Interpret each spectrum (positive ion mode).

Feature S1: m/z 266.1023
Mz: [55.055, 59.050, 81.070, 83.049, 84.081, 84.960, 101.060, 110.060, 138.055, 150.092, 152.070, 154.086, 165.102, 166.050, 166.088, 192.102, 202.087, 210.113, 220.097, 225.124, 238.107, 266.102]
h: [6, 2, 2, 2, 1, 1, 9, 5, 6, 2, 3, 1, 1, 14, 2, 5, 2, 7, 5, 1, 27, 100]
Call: Ion formula C13H16NO5+; adduct and structure open. RT = 2.9 min.
Peaks:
- 266.102 C13H16NO5+ precursor
- 238.107 C12H16NO4+ loss of CO
- 220.097 C12H14NO3+ loss of CH2O2
- 210.113 C11H16NO3+ loss of C2O2
- 202.087 C12H12NO2+ loss of CH2O2 + H2O
- 192.102 C11H14NO2+ loss of C2H2O3
- 166.088 C9H12NO2+ loss of C4H4O3
- 166.050 C8H8NO3+ loss of C5H8O2
- 154.086 C8H12NO2+ loss of C5H4O3
- 152.070 C8H10NO2+ loss of C5H6O3
- 150.092 C9H12NO+ loss of C4H4O4
- 138.055 C7H8NO2+ loss of C6H8O3
- 110.060 C6H8NO+ loss of C7H8O4
- 101.060 C5H9O2+ loss of C8H7NO3
- 84.081 C5H10N+ loss of C8H6O5
- 83.049 C5H7O+ loss of C8H9NO4
- 81.070 C6H9+ loss of C7H7NO5
- 59.050 C3H7O+
- 55.055 C4H7+

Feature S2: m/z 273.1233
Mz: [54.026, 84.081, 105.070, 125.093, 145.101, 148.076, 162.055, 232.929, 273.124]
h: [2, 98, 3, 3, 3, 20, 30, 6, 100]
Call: Ion formula C15H17N2O3+; adduct and structure open. RT = 3.1 min.
Ranked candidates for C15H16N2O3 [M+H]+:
- N-(2-oxochromen-6-yl)piperidine-2-carboxamide, O=C(Nc1ccc2oc(=O)ccc2c1)C1CCCCN1: 10%
- something else: 90%
Peaks:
- 273.124 C15H17N2O3+ precursor
- 162.055 C9H8NO2+ loss of C6H9NO
- 148.076 C9H10NO+ loss of C6H7NO2
- 84.081 C5H10N+ loss of C10H7NO3

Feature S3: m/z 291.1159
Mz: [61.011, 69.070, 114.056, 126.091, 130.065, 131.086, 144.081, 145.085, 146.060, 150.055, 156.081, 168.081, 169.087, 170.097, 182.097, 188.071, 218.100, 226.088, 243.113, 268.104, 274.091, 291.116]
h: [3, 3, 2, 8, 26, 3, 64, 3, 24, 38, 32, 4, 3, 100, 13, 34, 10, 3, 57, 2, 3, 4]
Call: C15H19N2O2S+; most likely C15H18N2O2S as [M+H]+. No structure assigned. RT = 3.0 min.
Ranked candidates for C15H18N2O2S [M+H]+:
- CSCCC1NC(C(=O)O)Cc2c1[nH]c1ccccc21 (in silico): 19%
- something else: 81%
Peaks:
- 291.116 C15H19N2O2S+ precursor
- 243.113 C14H15N2O2+ loss of CH4S
- 218.100 C13H16NS+ loss of C2H3NO2
- 188.071 C11H10NO2+ loss of C4H9NS
- 182.097 C13H12N+ loss of C2H7NO2S
- 170.097 C12H12N+ loss of C3H7NO2S
- 156.081 C11H10N+ loss of C4H9NO2S
- 150.055 C8H8NO2+ loss of C7H11NS
- 146.060 C9H8NO+ loss of C6H11NOS
- 144.081 C10H10N+ loss of C5H9NO2S
- 130.065 C9H8N+ loss of C6H11NO2S
- 126.091 C7H12NO+ loss of C8H7NOS

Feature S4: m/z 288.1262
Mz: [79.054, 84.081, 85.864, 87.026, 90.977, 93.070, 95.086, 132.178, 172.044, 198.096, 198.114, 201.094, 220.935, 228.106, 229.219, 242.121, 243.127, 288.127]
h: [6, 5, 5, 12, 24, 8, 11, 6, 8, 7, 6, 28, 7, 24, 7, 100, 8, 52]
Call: Ion formula C13H22NO4S+; adduct and structure open. RT = 3.1 min.
Peaks:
- 288.127 C13H22NO4S+ precursor
- 242.121 C12H20NO2S+ loss of CH2O2
- 228.106 C11H18NO2S+ loss of C2H4O2
- 201.094 C10H17O2S+ loss of C3H5NO2
- 198.114 C10H16NO3+ loss of C3H6OS
- 198.096 C10H16NOS+ loss of C3H6O3
- 95.086 C7H11+ loss of C6H11NO4S
- 93.070 C7H9+ loss of C6H13NO4S
- 87.026 C4H7S+
- 84.081 C5H10N+
- 79.054 C6H7+

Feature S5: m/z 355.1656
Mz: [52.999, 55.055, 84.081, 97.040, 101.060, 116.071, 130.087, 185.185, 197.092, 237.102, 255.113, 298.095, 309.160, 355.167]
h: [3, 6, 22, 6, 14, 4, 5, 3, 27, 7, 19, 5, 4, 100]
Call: C20H23N2O4+; most likely C20H22N2O4 as [M+H]+. No structure assigned. RT = 3.1 min.
Ranked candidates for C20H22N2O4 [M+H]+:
- CN(CCCCC(=O)O)c1ccc(C=Cc2ccc([N+](=O)[O-])cc2)cc1: 29%
- CCCc1ccc(-c2cc3cn(C4CCC(CO)O4)c(=O)nc3o2)cc1: 7%
- something else: 64%
Peaks:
- 355.167 C20H23N2O4+ precursor
- 309.160 C19H21N2O2+ loss of CH2O2
- 298.095 C16H14N2O4+•
- 255.113 C15H15N2O2+ loss of C5H8O2
- 237.102 C15H13N2O+ loss of C5H10O3
- 197.092 C9H13N2O3+ loss of C11H10O
- 130.087 C6H12NO2+
- 116.071 C5H10NO2+
- 101.060 C5H9O2+
- 97.040 C4H5N2O+
- 84.081 C5H10N+
- 55.055 C4H7+

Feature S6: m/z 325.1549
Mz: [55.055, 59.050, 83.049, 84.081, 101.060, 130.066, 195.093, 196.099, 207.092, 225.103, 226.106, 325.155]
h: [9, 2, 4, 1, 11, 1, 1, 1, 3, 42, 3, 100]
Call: Best formula C19H20N2O3 as [M+H]+; not identified further. RT = 2.7 min.
Peaks:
- 325.155 C19H21N2O3+ precursor
- 225.103 C14H13N2O+ loss of C5H8O2
- 207.092 C14H11N2+ loss of C5H10O3
- 101.060 C5H9O2+
- 83.049 C5H7O+
- 59.050 C3H7O+
- 55.055 C4H7+

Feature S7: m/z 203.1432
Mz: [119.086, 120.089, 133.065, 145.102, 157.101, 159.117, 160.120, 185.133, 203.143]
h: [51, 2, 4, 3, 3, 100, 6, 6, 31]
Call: Ion formula C14H19O+; adduct and structure open. RT = 3.0 min.
Peaks:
- 203.143 C14H19O+ precursor
- 185.133 C14H17+ loss of H2O
- 159.117 C12H15+ loss of C2H4O
- 119.086 C9H11+ loss of C5H8O

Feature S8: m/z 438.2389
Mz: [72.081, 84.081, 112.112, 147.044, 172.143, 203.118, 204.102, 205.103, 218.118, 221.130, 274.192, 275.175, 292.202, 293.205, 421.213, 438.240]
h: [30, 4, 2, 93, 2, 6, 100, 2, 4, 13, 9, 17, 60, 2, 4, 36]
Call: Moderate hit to Dicoumaroyl Spermidine, O=C(C=Cc1ccc(O)cc1)NCCCCNCCCNC(=O)C=Cc1ccc(O)cc1; C25H31N3O4 as [M+H]+. The formula is firmer than the structure. RT = 3.0 min.
Peaks:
- 438.240 C25H32N3O4+ precursor
- 421.213 C25H29N2O4+ loss of NH3
- 292.202 C16H26N3O2+ loss of C9H6O2
- 275.175 C16H23N2O2+ loss of C9H9NO2
- 274.192 C16H24N3O+ loss of C9H8O3
- 221.130 C12H17N2O2+
- 204.102 C12H14NO2+
- 203.118 C12H15N2O+
- 147.044 C9H7O2+
- 72.081 C4H10N+

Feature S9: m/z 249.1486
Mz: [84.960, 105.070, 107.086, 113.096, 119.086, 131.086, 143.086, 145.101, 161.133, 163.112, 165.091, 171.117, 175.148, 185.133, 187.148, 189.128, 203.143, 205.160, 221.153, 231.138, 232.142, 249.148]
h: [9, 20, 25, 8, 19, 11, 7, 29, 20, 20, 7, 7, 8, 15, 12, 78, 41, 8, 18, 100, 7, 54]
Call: Ion formula C15H21O3+; adduct and structure open. RT = 3.0 min.
Peaks:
- 249.148 C15H21O3+ precursor
- 231.138 C15H19O2+ loss of H2O
- 221.153 C14H21O2+ loss of CO
- 205.160 C14H21O+ loss of CO2
- 203.143 C14H19O+ loss of CH2O2
- 189.128 C13H17O+ loss of C2H4O2
- 187.148 C14H19+ loss of CH2O3
- 185.133 C14H17+ loss of CH2O2 + H2O
- 175.148 C13H19+ loss of C2H2O3
- 171.117 C13H15+ loss of C2H6O3
- 165.091 C10H13O2+ loss of C5H8O
- 163.112 C11H15O+ loss of C4H6O2
- 161.133 C12H17+ loss of C3H4O3
- 145.101 C11H13+ loss of C4H8O3
- 143.086 C11H11+ loss of C4H10O3
- 131.086 C10H11+ loss of C5H10O3
- 119.086 C9H11+ loss of C6H10O3
- 113.096 C7H13O+ loss of C8H8O2
- 107.086 C8H11+ loss of C7H10O3
- 105.070 C8H9+ loss of C7H12O3

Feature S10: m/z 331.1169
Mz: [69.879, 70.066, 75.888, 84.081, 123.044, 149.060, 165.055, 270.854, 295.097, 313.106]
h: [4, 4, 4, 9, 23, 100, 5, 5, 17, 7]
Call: C18H19O6+; most likely C18H18O6 as [M+H]+. No structure assigned. RT = 3.0 min.
Ranked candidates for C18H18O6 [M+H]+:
- 3,4-bis[(3,4-dihydroxyphenyl)methyl]oxolan-2-one, O=C1OCC(Cc2ccc(O)c(O)c2)C1Cc1ccc(O)c(O)c1: 13%
- O=C1OCC(Cc2cc(O)cc(O)c2)C1Cc1cc(O)cc(O)c1 (in silico): 6%
- something else: 81%
Peaks:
- 295.097 C18H15O4+ loss of 2 H2O
- 165.055 C9H9O3+ loss of C9H10O3
- 149.060 C9H9O2+ loss of C9H10O4
- 123.044 C7H7O2+

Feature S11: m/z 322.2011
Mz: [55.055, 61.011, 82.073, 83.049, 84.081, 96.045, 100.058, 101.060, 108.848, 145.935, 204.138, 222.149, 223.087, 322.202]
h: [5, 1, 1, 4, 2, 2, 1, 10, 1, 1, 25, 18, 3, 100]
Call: Ion formula C18H28NO4+; adduct and structure open. RT = 3.0 min.
Peaks:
- 322.202 C18H28NO4+ precursor
- 222.149 C13H20NO2+ loss of C5H8O2
- 204.138 C13H18NO+ loss of C5H10O3
- 101.060 C5H9O2+
- 96.045 C5H6NO+
- 84.081 C5H10N+
- 83.049 C5H7O+
- 55.055 C4H7+

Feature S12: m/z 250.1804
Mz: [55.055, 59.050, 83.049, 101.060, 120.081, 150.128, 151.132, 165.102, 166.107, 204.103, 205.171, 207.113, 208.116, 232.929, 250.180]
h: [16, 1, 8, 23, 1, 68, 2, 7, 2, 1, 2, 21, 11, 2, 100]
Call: Ion formula C15H24NO2+; adduct and structure open. RT = 2.9 min.
Peaks:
- 250.180 C15H24NO2+ precursor
- 150.128 C10H16N+ loss of C5H8O2
- 101.060 C5H9O2+ loss of C10H15N
- 83.049 C5H7O+ loss of C10H17NO
- 55.055 C4H7+ loss of C11H17NO2

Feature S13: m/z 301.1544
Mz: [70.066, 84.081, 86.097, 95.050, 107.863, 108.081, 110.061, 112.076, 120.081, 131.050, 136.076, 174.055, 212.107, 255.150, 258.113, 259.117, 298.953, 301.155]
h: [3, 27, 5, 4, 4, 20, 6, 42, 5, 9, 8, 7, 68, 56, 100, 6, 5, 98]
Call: Ion formula C17H21N2O3+; adduct and structure open. RT = 2.8 min.
Peaks:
- 301.155 C17H21N2O3+ precursor
- 258.113 C15H16NO3+ loss of C2H5N
- 255.150 C16H19N2O+ loss of CH2O2
- 212.107 C14H14NO+ loss of C3H7NO2
- 174.055 C10H8NO2+ loss of C7H13NO
- 136.076 C8H10NO+ loss of C9H11NO2
- 131.050 C9H7O+ loss of C8H14N2O2
- 120.081 C8H10N+ loss of C9H11NO3
- 112.076 C6H10NO+ loss of C11H11NO2
- 110.061 C6H8NO+ loss of C11H13NO2
- 108.081 C7H10N+ loss of C10H11NO3
- 86.097 C5H12N+
- 84.081 C5H10N+

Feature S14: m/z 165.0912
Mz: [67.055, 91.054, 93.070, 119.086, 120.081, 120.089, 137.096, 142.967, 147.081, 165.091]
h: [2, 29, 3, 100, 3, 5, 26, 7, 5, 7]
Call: Ion formula C10H13O2+; adduct and structure open. RT = 2.8 min.
Peaks:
- 165.091 C10H13O2+ precursor
- 147.081 C10H11O+ loss of H2O
- 137.096 C9H13O+ loss of CO
- 119.086 C9H11+ loss of CH2O2
- 91.054 C7H7+ loss of C3H6O2

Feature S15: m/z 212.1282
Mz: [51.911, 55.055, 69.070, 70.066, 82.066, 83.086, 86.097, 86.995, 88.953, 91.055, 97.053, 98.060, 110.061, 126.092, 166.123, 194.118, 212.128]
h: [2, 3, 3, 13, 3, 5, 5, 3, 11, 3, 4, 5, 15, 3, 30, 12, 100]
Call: Ion formula C11H18NO3+; adduct and structure open. RT = 3.0 min.
Peaks:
- 212.128 C11H18NO3+ precursor
- 194.118 C11H16NO2+ loss of H2O
- 166.123 C10H16NO+ loss of CH2O2
- 126.092 C7H12NO+ loss of C4H6O2
- 110.061 C6H8NO+ loss of C5H10O2
- 98.060 C5H8NO+ loss of C6H10O2
- 91.055 C7H7+ loss of C4H11NO3
- 86.097 C5H12N+ loss of C6H6O3
- 83.086 C6H11+ loss of C5H7NO3
- 82.066 C5H8N+ loss of C6H10O3
- 70.066 C4H8N+ loss of C7H10O3
- 69.070 C5H9+ loss of C6H9NO3
- 55.055 C4H7+ loss of C7H11NO3

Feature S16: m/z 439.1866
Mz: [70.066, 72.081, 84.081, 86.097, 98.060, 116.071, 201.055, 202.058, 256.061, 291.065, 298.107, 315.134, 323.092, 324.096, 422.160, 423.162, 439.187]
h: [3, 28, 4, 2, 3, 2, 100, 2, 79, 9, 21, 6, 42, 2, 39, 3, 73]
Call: Tentative composition C24H27N2O6+. RT = 3.0 min.
Peaks:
- 439.187 C24H27N2O6+ precursor
- 422.160 C24H24NO6+ loss of NH3
- 323.092 C19H15O5+ loss of C5H12N2O
- 315.134 C17H19N2O4+ loss of C7H8O2
- 298.107 C17H16NO4+ loss of C7H11NO2
- 291.065 C18H11O4+ loss of C6H16N2O2
- 256.061 C14H10NO4+ loss of C10H17NO2
- 201.055 C12H9O3+
- 84.081 C5H10N+
- 72.081 C4H10N+

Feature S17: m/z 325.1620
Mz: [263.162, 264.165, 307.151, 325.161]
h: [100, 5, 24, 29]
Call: C15H26NaO6+; most likely C15H26O6 as [M+Na]+. No structure assigned. RT = 3.0 min.
Peaks:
- 325.161 C15H26NaO6+ precursor
- 307.151 C15H24NaO5+ loss of H2O
- 263.162 C14H24NaO3+ loss of CH2O3

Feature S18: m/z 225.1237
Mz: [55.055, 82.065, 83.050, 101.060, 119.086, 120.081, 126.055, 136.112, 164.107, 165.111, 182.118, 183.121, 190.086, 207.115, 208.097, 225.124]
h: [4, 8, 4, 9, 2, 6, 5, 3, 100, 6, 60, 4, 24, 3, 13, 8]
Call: C11H17N2O3+; most likely C11H16N2O3 as [M+H]+. No structure assigned. RT = 2.7 min.
Peaks:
- 225.124 C11H17N2O3+ precursor
- 208.097 C11H14NO3+ loss of NH3
- 190.086 C11H12NO2+ loss of H2O + NH3
- 182.118 C10H16NO2+ loss of HNCO
- 164.107 C10H14NO+ loss of CH3NO2
- 126.055 C6H8NO2+ loss of C5H9NO
- 120.081 C8H10N+ loss of C3H7NO3
- 101.060 C5H9O2+ loss of C6H8N2O
- 82.065 C5H8N+ loss of C6H9NO3

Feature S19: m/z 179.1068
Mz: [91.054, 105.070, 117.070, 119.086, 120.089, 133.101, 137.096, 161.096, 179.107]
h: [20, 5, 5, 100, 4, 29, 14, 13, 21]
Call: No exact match. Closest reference: 3-hydroxy-4,6-nonadienoic acid, CCC=CC=CC(O)CC(=O)O ([M+H-H2O]+ 153.0910), shifted by +26.0157 (+C2H2). That gives C11H15O2+. Most simply C2H2 more (two carbons and a double bond), position undetermined. The link is tentative. RT = 2.7 min.
Peaks:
- 179.107 C11H15O2+ precursor
- 161.096 C11H13O+ loss of H2O
- 137.096 C9H13O+ loss of C2H2O
- 133.101 C10H13+ loss of CH2O2
- 119.086 C9H11+ loss of C2H4O2
- 117.070 C9H9+ loss of C2H6O2
- 105.070 C8H9+ loss of C3H6O2
- 91.054 C7H7+ loss of C4H8O2

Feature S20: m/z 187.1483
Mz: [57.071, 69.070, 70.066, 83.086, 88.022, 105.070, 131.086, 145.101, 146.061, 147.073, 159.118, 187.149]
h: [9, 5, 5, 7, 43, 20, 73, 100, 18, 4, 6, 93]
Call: Ion formula C14H19+; adduct and structure open. RT = 3.0 min.
Peaks:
- 187.149 C14H19+ precursor
- 145.101 C11H13+ loss of C3H6
- 131.086 C10H11+ loss of C4H8
- 105.070 C8H9+ loss of C6H10
- 83.086 C6H11+ loss of C8H8
- 69.070 C5H9+ loss of C9H10
- 57.071 C4H9+ loss of C10H10

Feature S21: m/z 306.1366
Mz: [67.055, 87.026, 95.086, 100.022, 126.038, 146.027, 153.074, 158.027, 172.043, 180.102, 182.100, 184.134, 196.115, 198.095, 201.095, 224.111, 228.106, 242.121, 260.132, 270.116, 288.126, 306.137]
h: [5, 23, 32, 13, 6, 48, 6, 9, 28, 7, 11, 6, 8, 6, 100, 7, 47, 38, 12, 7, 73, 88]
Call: C13H24NO5S+; most likely C13H23NO5S as [M+H]+. No structure assigned. RT = 3.1 min.
Peaks:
- 306.137 C13H24NO5S+ precursor
- 288.126 C13H22NO4S+ loss of H2O
- 270.116 C13H20NO3S+ loss of 2 H2O
- 260.132 C12H22NO3S+ loss of CH2O2
- 242.121 C12H20NO2S+ loss of CH2O2 + H2O
- 228.106 C11H18NO2S+ loss of C2H6O3
- 224.111 C12H18NOS+ loss of CH6O4
- 201.095 C10H17O2S+ loss of C3H7NO3
- 198.095 C10H16NOS+ loss of C3H8O4
- 196.115 C11H18NS+ loss of C2H6O5
- 184.134 C10H18NO2+ loss of C3H6O3S
- 182.100 C10H16NS+ loss of C3H8O5
- 180.102 C10H14NO2+ loss of C3H10O3S
- 172.043 C7H10NO2S+ loss of C6H14O3
- 158.027 C6H8NO2S+ loss of C7H16O3
- 153.074 C9H13S+ loss of C4H11NO5
- 146.027 C5H8NO2S+ loss of C8H16O3
- 126.038 C6H8NS+ loss of C7H16O5
- 100.022 C4H6NS+
- 95.086 C7H11+
- 87.026 C4H7S+
- 67.055 C5H7+

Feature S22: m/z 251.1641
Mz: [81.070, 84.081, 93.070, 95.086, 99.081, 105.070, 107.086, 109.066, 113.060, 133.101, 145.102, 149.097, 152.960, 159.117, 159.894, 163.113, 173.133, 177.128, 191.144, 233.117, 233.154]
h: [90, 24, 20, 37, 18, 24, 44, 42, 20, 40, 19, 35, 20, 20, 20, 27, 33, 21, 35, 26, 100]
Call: Formula only (level 4): ion C15H23O3+; adduct uncertain. RT = 2.8 min.
Peaks:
- 233.154 C15H21O2+ loss of H2O
- 191.144 C13H19O+ loss of C2H4O2
- 177.128 C12H17O+ loss of C3H6O2
- 173.133 C13H17+ loss of C2H6O3
- 163.113 C11H15O+ loss of C4H8O2
- 159.117 C12H15+ loss of C3H8O3
- 149.097 C10H13O+ loss of C5H10O2
- 145.102 C11H13+ loss of C4H10O3
- 133.101 C10H13+ loss of C5H10O3
- 113.060 C6H9O2+ loss of C9H14O
- 109.066 C7H9O+ loss of C8H14O2
- 107.086 C8H11+ loss of C7H12O3
- 105.070 C8H9+ loss of C7H14O3
- 99.081 C6H11O+ loss of C9H12O2
- 95.086 C7H11+ loss of C8H12O3
- 93.070 C7H9+ loss of C8H14O3
- 81.070 C6H9+ loss of C9H14O3

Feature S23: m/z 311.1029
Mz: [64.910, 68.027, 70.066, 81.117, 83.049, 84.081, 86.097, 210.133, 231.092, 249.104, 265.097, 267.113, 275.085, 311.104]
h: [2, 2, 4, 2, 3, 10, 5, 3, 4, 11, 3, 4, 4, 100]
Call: C17H15N2O4+ fits the precursor and fragments; [M+H]+ of C17H14N2O4. Structure not assigned. RT = 2.8 min.
Peaks:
- 311.104 C17H15N2O4+ precursor
- 267.113 C16H15N2O2+ loss of CO2
- 265.097 C16H13N2O2+ loss of CH2O2
- 249.104 C16H13N2O+ loss of CH2O3
- 231.092 C16H11N2+ loss of CH4O4
- 83.049 C5H7O+
- 70.066 C4H8N+

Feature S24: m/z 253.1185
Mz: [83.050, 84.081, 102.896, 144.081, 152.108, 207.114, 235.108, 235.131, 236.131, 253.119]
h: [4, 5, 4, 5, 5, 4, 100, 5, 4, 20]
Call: C12H17N2O4+; most likely C12H16N2O4 as [M+H]+. No structure assigned. RT = 2.8 min.
Ranked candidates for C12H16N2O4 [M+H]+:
- 3-ethyl-2,5-pyrazinedipropanoic acid, CCc1nc(CCC(=O)O)cnc1CCC(=O)O: 32%
- Cc1nc(CCC(=O)O)c(C)nc1CCC(=O)O: 13%
- OCC1Cc2nc3c(nc2CO1)C(CO)OCC3: 5%
- something else: 50%
Peaks:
- 253.119 C12H17N2O4+ precursor
- 235.108 C12H15N2O3+ loss of H2O
- 207.114 C11H15N2O2+ loss of CH2O2
- 152.108 C9H14NO+ loss of C3H3NO3
- 144.081 C10H10N+ loss of C2H7NO4
- 84.081 C5H10N+ loss of C7H7NO4
- 83.050 C5H7O+ loss of C7H10N2O3

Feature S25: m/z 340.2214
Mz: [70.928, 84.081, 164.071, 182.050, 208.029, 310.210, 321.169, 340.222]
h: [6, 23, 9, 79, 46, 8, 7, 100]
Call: Unassigned. RT = 3.1 min

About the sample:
Source: Rattus norvegicus
Instrument: Q Exactive
Preparation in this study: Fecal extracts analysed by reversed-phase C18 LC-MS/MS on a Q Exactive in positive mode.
Treatment: prebiotic diet
Material: feces
Data set: ONR Primary - Rat - fecal
